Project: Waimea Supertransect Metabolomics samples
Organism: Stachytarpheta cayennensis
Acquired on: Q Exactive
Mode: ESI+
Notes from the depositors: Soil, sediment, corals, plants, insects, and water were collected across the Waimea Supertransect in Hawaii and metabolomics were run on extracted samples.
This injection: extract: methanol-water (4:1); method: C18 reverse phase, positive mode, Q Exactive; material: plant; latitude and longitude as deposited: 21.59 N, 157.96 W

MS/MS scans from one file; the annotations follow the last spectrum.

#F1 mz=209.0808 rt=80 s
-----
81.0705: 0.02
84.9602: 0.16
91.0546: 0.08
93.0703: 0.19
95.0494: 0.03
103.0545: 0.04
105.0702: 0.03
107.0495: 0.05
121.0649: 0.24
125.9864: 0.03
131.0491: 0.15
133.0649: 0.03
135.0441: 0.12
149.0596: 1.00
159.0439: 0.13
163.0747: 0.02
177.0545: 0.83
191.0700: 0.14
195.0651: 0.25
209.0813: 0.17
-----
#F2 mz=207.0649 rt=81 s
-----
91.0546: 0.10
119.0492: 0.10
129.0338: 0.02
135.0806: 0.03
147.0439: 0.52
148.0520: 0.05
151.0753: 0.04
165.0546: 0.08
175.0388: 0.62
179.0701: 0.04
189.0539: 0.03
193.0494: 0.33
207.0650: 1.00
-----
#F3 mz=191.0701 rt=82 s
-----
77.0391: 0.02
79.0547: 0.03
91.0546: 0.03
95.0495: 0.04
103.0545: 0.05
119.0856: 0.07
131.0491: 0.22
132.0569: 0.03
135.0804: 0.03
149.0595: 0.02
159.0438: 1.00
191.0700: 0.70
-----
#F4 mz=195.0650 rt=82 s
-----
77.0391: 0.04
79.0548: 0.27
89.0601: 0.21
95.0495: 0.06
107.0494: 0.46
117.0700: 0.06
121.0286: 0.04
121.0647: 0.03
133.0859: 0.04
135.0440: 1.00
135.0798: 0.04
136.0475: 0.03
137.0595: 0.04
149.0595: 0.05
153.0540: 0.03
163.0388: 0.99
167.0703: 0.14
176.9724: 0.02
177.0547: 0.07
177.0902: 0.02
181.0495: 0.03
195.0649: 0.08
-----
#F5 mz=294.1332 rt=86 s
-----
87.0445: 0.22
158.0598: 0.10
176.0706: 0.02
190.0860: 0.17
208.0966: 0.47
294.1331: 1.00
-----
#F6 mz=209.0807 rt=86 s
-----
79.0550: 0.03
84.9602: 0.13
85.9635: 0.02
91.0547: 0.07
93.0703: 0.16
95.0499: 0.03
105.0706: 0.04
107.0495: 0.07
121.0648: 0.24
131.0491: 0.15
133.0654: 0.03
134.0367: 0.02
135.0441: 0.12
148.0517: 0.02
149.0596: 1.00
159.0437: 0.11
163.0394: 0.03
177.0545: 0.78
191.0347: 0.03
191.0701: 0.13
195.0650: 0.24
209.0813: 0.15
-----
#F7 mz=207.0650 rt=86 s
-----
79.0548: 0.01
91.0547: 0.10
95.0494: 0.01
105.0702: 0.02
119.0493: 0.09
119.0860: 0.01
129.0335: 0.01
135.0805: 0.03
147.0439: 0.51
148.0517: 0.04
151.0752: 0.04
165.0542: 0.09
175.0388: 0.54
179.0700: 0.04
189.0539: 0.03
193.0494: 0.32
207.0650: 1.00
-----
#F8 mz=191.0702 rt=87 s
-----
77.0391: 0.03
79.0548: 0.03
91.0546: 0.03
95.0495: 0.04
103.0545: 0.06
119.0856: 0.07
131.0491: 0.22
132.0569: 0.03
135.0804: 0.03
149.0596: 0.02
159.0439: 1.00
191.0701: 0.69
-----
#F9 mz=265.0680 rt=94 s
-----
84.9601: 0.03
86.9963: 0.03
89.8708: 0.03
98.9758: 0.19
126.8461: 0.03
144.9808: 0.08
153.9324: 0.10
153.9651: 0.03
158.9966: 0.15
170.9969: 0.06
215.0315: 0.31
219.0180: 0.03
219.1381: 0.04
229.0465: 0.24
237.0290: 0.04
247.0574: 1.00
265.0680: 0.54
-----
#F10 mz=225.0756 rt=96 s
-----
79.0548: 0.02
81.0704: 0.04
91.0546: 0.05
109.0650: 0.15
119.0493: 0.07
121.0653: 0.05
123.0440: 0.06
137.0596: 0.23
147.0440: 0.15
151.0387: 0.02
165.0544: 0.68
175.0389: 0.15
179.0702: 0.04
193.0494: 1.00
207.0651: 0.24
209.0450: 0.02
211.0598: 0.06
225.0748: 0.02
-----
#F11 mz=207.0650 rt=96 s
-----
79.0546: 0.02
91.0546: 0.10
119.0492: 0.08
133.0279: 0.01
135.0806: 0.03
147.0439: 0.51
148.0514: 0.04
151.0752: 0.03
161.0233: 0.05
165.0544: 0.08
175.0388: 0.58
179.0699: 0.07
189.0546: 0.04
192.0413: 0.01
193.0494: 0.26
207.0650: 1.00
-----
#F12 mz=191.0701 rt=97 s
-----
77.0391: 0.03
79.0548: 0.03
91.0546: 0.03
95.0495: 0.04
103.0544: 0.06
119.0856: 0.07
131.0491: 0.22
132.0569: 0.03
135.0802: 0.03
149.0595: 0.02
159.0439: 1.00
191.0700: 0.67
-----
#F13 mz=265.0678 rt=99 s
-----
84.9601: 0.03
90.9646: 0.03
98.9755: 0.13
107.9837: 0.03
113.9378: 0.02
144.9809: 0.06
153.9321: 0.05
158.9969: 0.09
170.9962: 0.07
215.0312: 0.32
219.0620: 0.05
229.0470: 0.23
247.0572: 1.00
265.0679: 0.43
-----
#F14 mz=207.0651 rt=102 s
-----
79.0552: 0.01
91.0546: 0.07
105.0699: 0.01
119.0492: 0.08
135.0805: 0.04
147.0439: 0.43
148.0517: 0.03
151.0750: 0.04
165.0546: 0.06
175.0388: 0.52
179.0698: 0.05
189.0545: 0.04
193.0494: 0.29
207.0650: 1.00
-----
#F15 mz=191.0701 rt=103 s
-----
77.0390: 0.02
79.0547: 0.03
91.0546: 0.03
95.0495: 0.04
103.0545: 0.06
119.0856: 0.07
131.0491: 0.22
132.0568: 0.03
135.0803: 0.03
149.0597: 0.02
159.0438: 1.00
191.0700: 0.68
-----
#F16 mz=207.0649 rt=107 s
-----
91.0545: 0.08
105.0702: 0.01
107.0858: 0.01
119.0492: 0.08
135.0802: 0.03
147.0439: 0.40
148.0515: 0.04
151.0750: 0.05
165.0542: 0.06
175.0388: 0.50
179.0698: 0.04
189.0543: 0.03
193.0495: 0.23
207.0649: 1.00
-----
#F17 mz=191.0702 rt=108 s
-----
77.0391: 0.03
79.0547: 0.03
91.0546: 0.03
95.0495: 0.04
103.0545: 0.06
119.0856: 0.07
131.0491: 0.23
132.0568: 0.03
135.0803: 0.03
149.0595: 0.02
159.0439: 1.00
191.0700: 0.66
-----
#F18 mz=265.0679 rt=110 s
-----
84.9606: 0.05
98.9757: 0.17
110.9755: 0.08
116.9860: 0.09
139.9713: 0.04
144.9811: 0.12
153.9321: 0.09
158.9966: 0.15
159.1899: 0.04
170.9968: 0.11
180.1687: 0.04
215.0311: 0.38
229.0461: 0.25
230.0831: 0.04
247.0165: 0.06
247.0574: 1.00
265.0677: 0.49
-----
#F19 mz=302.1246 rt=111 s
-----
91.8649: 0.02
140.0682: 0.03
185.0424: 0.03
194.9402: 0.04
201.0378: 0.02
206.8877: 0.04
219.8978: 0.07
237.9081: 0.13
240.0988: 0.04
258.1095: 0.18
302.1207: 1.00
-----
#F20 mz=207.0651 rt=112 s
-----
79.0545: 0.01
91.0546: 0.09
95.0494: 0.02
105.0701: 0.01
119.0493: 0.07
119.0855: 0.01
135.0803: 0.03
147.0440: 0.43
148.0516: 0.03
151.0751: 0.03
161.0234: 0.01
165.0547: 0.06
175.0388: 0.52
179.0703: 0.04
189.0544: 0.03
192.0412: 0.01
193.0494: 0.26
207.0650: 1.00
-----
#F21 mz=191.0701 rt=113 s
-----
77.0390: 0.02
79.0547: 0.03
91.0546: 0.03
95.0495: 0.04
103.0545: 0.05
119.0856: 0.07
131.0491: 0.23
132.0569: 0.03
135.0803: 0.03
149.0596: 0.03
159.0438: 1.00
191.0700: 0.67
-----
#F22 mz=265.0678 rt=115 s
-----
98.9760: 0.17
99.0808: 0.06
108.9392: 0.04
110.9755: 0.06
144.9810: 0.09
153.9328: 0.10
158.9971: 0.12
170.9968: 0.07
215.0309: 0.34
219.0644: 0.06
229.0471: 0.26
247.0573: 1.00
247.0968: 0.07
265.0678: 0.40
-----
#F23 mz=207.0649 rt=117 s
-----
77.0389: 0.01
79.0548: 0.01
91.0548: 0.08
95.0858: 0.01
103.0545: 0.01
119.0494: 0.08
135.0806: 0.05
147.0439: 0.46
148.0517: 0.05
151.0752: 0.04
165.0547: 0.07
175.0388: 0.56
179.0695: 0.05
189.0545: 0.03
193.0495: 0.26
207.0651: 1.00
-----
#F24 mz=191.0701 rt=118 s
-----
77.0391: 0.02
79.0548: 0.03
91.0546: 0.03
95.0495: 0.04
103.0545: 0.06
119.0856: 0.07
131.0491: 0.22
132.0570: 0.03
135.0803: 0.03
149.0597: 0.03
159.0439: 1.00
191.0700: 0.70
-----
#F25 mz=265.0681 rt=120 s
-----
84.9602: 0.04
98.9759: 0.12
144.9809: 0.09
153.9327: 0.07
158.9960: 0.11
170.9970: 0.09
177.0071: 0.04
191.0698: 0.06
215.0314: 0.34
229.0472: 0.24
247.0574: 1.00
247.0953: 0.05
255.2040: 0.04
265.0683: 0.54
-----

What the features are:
F1 (209.0808): Composition C11H13O4+; not identified further. Confidence 1.00.
Assigned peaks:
- 91.0546: C7H7+
- 93.0703: C7H9+
- 107.0495: C7H7O+
- 121.0649: C8H9O+
- 131.0491: C9H7O+
- 135.0441: C8H7O2+
- 149.0596: C9H9O2+
- 159.0439: C10H7O2+
- 177.0545: C10H9O3+
- 191.0700: C11H11O3+
- 195.0651: C10H11O4+
- 209.0813: C11H13O4+ (precursor)
F2 (207.0649): Composition C11H11O4+; not identified further. Confidence 1.00.
Assigned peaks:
- 91.0546: C7H7+
- 119.0492: C8H7O+
- 135.0806: C9H11O+
- 147.0439: C9H7O2+
- 151.0753: C9H11O2+
- 165.0546: C9H9O3+
- 175.0388: C10H7O3+
- 179.0701: C10H11O3+
- 189.0539: C11H9O3+
- 193.0494: C10H9O4+
- 207.0650: C11H11O4+ (precursor)
F3 (191.0701): Level 3: related to the [M+H-H2O]+ ion of Sinapyl alcohol, COc1cc(C=CCO)cc(OC)c1O, with -H2 (-2.0157 Da). 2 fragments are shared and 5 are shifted. Ion formula C11H11O3+. The formula is firmer than the structure.
Assigned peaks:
- 77.0391: C6H5+
- 79.0547: C6H7+
- 91.0546: C7H7+
- 95.0495: C6H7O+
- 103.0545: C8H7+
- 119.0856: C9H11+
- 131.0491: C9H7O+
- 135.0804: C9H11O+
- 149.0595: C9H9O2+
- 159.0438: C10H7O2+
- 191.0700: C11H11O3+ (precursor)
F4 (195.0650): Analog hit: Sinapyl alcohol | COc1cc(C=CCO)cc(OC)c1O | [M+H-H2O]+ | delta +1.9793 | +O -CH2. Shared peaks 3, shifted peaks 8. Ion formula C10H11O4+. The link is tentative. Co-elutes with F1, which gives this ion as a fragment: possibly formed in the source.
Assigned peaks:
- 79.0548: C6H7+
- 95.0495: C6H7O+
- 107.0494: C7H7O+
- 121.0286: C7H5O2+
- 121.0647: C8H9O+
- 135.0440: C8H7O2+
- 137.0595: C8H9O2+
- 149.0595: C9H9O2+
- 163.0388: C9H7O3+
- 167.0703: C9H11O3+
- 195.0649: C10H11O4+ (precursor)
F5 (294.1332): Composition C15H20NO5+; not identified further.
Assigned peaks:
- 87.0445: C4H7O2+
- 158.0598: C10H8NO+
- 190.0860: C11H12NO2+
- 208.0966: C11H14NO3+
- 294.1331: C15H20NO5+ (precursor)
F6 (209.0807): Composition C11H13O4+; not identified further.
Assigned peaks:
- 91.0547: C7H7+
- 93.0703: C7H9+
- 107.0495: C7H7O+
- 121.0648: C8H9O+
- 131.0491: C9H7O+
- 135.0441: C8H7O2+
- 149.0596: C9H9O2+
- 159.0437: C10H7O2+
- 177.0545: C10H9O3+
- 191.0701: C11H11O3+
- 195.0650: C10H11O4+
- 209.0813: C11H13O4+ (precursor)
F7 (207.0650): Composition C11H11O4+; not identified further.
Assigned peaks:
- 91.0547: C7H7+
- 119.0493: C8H7O+
- 135.0805: C9H11O+
- 147.0439: C9H7O2+
- 151.0752: C9H11O2+
- 165.0542: C9H9O3+
- 175.0388: C10H7O3+
- 179.0700: C10H11O3+
- 189.0539: C11H9O3+
- 193.0494: C10H9O4+
- 207.0650: C11H11O4+ (precursor)
F8 (191.0702): Level 3: related to the [M+H-H2O]+ ion of Sinapyl alcohol, COc1cc(C=CCO)cc(OC)c1O, with -H2 (-2.0157 Da). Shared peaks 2, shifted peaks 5. That gives C11H11O3+. The scaffold is a hypothesis.
Assigned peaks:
- 77.0391: C6H5+
- 79.0548: C6H7+
- 91.0546: C7H7+
- 95.0495: C6H7O+
- 103.0545: C8H7+
- 119.0856: C9H11+
- 131.0491: C9H7O+
- 135.0804: C9H11O+
- 149.0596: C9H9O2+
- 159.0439: C10H7O2+
- 191.0701: C11H11O3+ (precursor)
F9 (265.0680): Ion C11H14NaO6+, likely [M+Na]+ of C11H14O6; structure open. Confidence 0.95.
Candidates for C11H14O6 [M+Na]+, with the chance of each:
- COC(=O)C1=COC(O)C2C(C)=CC(O)C12O 0.11
- COC(=O)C1=COC(O)C2C1C=CC2(O)CO 0.06
- COC(=O)C1=COC(O)=C2C(C)(O)CCC12O 0.04
- COC(=O)C1=COC(O)C2C(CO)=CCC12O (in silico) 0.04
- none of these 0.75
Assigned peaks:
- 247.0574: C11H12NaO5+
- 265.0680: C11H14NaO6+ (precursor)
F10 (225.0756): Composition C11H13O5+; not identified further.
Assigned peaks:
- 81.0704: C6H9+
- 91.0546: C7H7+
- 109.0650: C7H9O+
- 119.0493: C8H7O+
- 121.0653: C8H9O+
- 123.0440: C7H7O2+
- 137.0596: C8H9O2+
- 147.0440: C9H7O2+
- 165.0544: C9H9O3+
- 175.0389: C10H7O3+
- 193.0494: C10H9O4+
- 207.0651: C11H11O4+
- 211.0598: C10H11O5+
- 225.0748: C11H13O5+ (precursor)
F11 (207.0650): Composition C11H11O4+; not identified further. Confidence 1.00.
Assigned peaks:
- 91.0546: C7H7+
- 119.0492: C8H7O+
- 135.0806: C9H11O+
- 147.0439: C9H7O2+
- 151.0752: C9H11O2+
- 161.0233: C9H5O3+
- 165.0544: C9H9O3+
- 175.0388: C10H7O3+
- 179.0699: C10H11O3+
- 189.0546: C11H9O3+
- 193.0494: C10H9O4+
- 207.0650: C11H11O4+ (precursor)
F12 (191.0701): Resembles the [M+H-H2O]+ spectrum of Sinapyl alcohol (COc1cc(C=CCO)cc(OC)c1O, m/z 193.0859); the precursor differs by -H2. 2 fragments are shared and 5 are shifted. Ion formula C11H11O3+. The link is tentative.
Assigned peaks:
- 77.0391: C6H5+
- 79.0548: C6H7+
- 91.0546: C7H7+
- 95.0495: C6H7O+
- 103.0544: C8H7+
- 119.0856: C9H11+
- 131.0491: C9H7O+
- 135.0802: C9H11O+
- 149.0595: C9H9O2+
- 159.0439: C10H7O2+
- 191.0700: C11H11O3+ (precursor)
F13 (265.0678): Ion C11H14NaO6+, likely [M+Na]+ of C11H14O6; structure open. Confidence 0.96.
Candidates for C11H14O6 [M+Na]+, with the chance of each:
- COC(=O)C1=COC(O)C2C(C)=CC(O)C12O 0.11
- COC(=O)C1=COC(O)C2C1C=CC2(O)CO 0.06
- COC(=O)C1=COC(O)=C2C(C)(O)CCC12O 0.04
- COC(=O)C1=COC(O)C2C(CO)=CCC12O (in silico) 0.04
- none of these 0.75
Assigned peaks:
- 219.0620: C10H12NaO4+
- 247.0572: C11H12NaO5+
- 265.0679: C11H14NaO6+ (precursor)
F14 (207.0651): Composition C11H11O4+; not identified further.
Assigned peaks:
- 91.0546: C7H7+
- 119.0492: C8H7O+
- 135.0805: C9H11O+
- 147.0439: C9H7O2+
- 151.0750: C9H11O2+
- 165.0546: C9H9O3+
- 175.0388: C10H7O3+
- 179.0698: C10H11O3+
- 189.0545: C11H9O3+
- 193.0494: C10H9O4+
- 207.0650: C11H11O4+ (precursor)
F15 (191.0701): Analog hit: Sinapyl alcohol | COc1cc(C=CCO)cc(OC)c1O | [M+H-H2O]+ | delta -2.0157 | -H2. (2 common, 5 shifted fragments) Ion formula C11H11O3+. The formula is firmer than the structure.
Assigned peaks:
- 77.0390: C6H5+
- 79.0547: C6H7+
- 91.0546: C7H7+
- 95.0495: C6H7O+
- 103.0545: C8H7+
- 119.0856: C9H11+
- 131.0491: C9H7O+
- 135.0803: C9H11O+
- 149.0597: C9H9O2+
- 159.0438: C10H7O2+
- 191.0700: C11H11O3+ (precursor)
F16 (207.0649): Composition C11H11O4+; not identified further. Confidence 1.00.
Assigned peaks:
- 91.0545: C7H7+
- 119.0492: C8H7O+
- 135.0802: C9H11O+
- 147.0439: C9H7O2+
- 151.0750: C9H11O2+
- 165.0542: C9H9O3+
- 175.0388: C10H7O3+
- 179.0698: C10H11O3+
- 189.0543: C11H9O3+
- 193.0495: C10H9O4+
- 207.0649: C11H11O4+ (precursor)
F17 (191.0702): Composition C11H11O3+; not identified further.
Assigned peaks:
- 95.0495: C6H7O+
- 103.0545: C8H7+
- 119.0856: C9H11+
- 131.0491: C9H7O+
- 159.0439: C10H7O2+
- 191.0700: C11H11O3+ (precursor)
F18 (265.0679): Ion C11H14NaO6+, likely [M+Na]+ of C11H14O6; structure open.
Candidates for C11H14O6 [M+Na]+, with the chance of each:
- COC(=O)C1=COC(O)C2C(C)=CC(O)C12O 0.11
- COC(=O)C1=COC(O)C2C1C=CC2(O)CO 0.06
- COC(=O)C1=COC(O)=C2C(C)(O)CCC12O 0.04
- COC(=O)C1=COC(O)C2C(CO)=CCC12O (in silico) 0.04
- none of these 0.75
Assigned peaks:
- 247.0574: C11H12NaO5+
- 265.0677: C11H14NaO6+ (precursor)
F19 (302.1246): Not annotated.
F20 (207.0651): Composition C11H11O4+; not identified further.
Assigned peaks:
- 91.0546: C7H7+
- 119.0493: C8H7O+
- 135.0803: C9H11O+
- 147.0440: C9H7O2+
- 151.0751: C9H11O2+
- 165.0547: C9H9O3+
- 175.0388: C10H7O3+
- 179.0703: C10H11O3+
- 189.0544: C11H9O3+
- 193.0494: C10H9O4+
- 207.0650: C11H11O4+ (precursor)
F21 (191.0701): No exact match. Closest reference: Sinapyl alcohol, COc1cc(C=CCO)cc(OC)c1O ([M+H-H2O]+ 193.0859), shifted by -2.0157 (-H2). (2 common, 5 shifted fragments) That gives C11H11O3+. Treat the relationship as a lead only.
Assigned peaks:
- 77.0390: C6H5+
- 79.0547: C6H7+
- 91.0546: C7H7+
- 95.0495: C6H7O+
- 103.0545: C8H7+
- 119.0856: C9H11+
- 131.0491: C9H7O+
- 135.0803: C9H11O+
- 149.0596: C9H9O2+
- 159.0438: C10H7O2+
- 191.0700: C11H11O3+ (precursor)
F22 (265.0678): Ion C11H14NaO6+, likely [M+Na]+ of C11H14O6; structure open.
Candidates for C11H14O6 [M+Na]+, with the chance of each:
- COC(=O)C1=COC(O)C2C(C)=CC(O)C12O 0.11
- COC(=O)C1=COC(O)C2C1C=CC2(O)CO 0.06
- COC(=O)C1=COC(O)=C2C(C)(O)CCC12O 0.04
- COC(=O)C1=COC(O)C2C(CO)=CCC12O (in silico) 0.04
- none of these 0.75
Assigned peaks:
- 99.0808: C6H11O+
- 247.0573: C11H12NaO5+
- 265.0678: C11H14NaO6+ (precursor)
F23 (207.0649): Composition C11H11O4+; not identified further. Confidence 1.00.
Assigned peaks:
- 91.0548: C7H7+
- 119.0494: C8H7O+
- 135.0806: C9H11O+
- 147.0439: C9H7O2+
- 151.0752: C9H11O2+
- 165.0547: C9H9O3+
- 175.0388: C10H7O3+
- 179.0695: C10H11O3+
- 189.0545: C11H9O3+
- 193.0495: C10H9O4+
- 207.0651: C11H11O4+ (precursor)
F24 (191.0701): Level 3: related to the [M+H-H2O]+ ion of Sinapyl alcohol, COc1cc(C=CCO)cc(OC)c1O, with -H2 (-2.0157 Da). 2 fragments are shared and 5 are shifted. Ion formula C11H11O3+. The scaffold is a hypothesis.
Assigned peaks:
- 77.0391: C6H5+
- 79.0548: C6H7+
- 91.0546: C7H7+
- 95.0495: C6H7O+
- 103.0545: C8H7+
- 119.0856: C9H11+
- 131.0491: C9H7O+
- 135.0803: C9H11O+
- 149.0597: C9H9O2+
- 159.0439: C10H7O2+
- 191.0700: C11H11O3+ (precursor)
F25 (265.0681): Ion C11H14NaO6+, likely [M+Na]+ of C11H14O6; structure open. Confidence 0.95.
Candidates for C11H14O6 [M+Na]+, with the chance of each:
- COC(=O)C1=COC(O)C2C(C)=CC(O)C12O 0.11
- COC(=O)C1=COC(O)C2C1C=CC2(O)CO 0.06
- COC(=O)C1=COC(O)=C2C(C)(O)CCC12O 0.04
- COC(=O)C1=COC(O)C2C(CO)=CCC12O (in silico) 0.04
- none of these 0.75
Assigned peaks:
- 191.0698: C11H11O3+
- 247.0574: C11H12NaO5+
- 265.0683: C11H14NaO6+ (precursor)
